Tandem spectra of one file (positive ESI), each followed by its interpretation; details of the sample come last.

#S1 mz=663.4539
252.0454, 9 | 307.1070, 10 | 327.0782, 46 | 383.1427, 43 (C22H24O4P+) | 384.1464, 10 | 439.2057, 36 (C26H32O4P+) | 440.2069, 36 | 495.2176, 16 | 495.2641, 91 (C30H40O4P+ loss of C12H24) | 496.1939, 10 | 496.2723, 28 | 497.2719, 11 | 551.3270, 73 (C34H48O4P+ loss of C8H16) | 552.3209, 30 | 607.3851, 46 | 608.3889, 22 | 609.3868, 8 | 663.4529, 100 (precursor)
Which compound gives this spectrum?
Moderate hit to Tris(2,4-di-tert-butylphenyl)phosphate, CC(C)(C)c1ccc(OP(=O)(Oc2ccc(C(C)(C)C)cc2C(C)(C)C)Oc2ccc(C(C)(C)C)cc2C(C)(C)C)c(C(C)(C)C)c1; C42H63O4P as [M+H]+. The formula is firmer than the structure. Class: Organic acids and derivatives > Organic phosphoric acids and derivatives. Eluted at 552 s.

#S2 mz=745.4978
195.0012, 78 (C3H9NaO6P+) | 196.0044, 5 | 551.5056, 11 (C35H67O4+ loss of C3H8NaO6P) | 552.5128, 5 | 573.4807, 4 | 745.4968, 100 (precursor)
Which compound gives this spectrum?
Ion C38H75NaO10P+, likely [M+Na]+ of C38H75O10P; structure open. Class: Glycerophospholipids. Eluted at 543 s.

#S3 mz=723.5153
88.9579, 3 | 299.2588, 10 (C18H35O3+) | 551.5052, 100 (C35H67O4+ loss of C3H9O6P) | 552.5049, 41 | 553.5071, 8
Identity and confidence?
Ion formula probably C38H76O10P+. Eluted at 547 s.

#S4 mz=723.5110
95.0863, 4 | 97.0924, 6 | 151.1395, 5 | 169.1575, 4 (C11H21O+) | 299.2160, 4 | 299.2651, 10 | 327.2888, 9 (C20H39O3+) | 366.9746, 3 | 551.5022, 100 (C35H67O4+ loss of C3H9O6P) | 552.5017, 43 | 553.5207, 8 (C35H69O4+ loss of C3H7O6P) | 608.3842, 4
Which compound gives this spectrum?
Ion formula probably C38H76O10P+. Eluted at 482 s.

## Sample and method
Species: Staphylococcus aureus
Mass spectrometer: maXis
Sample metadata: clinical group: atopic dermatitis; material: bacterial isolate extract; extract: ethyl acetate/methanol 50/50, SPE Oasis HLB
Dataset: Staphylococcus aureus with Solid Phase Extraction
Keywords: metabolomics, LC-MS
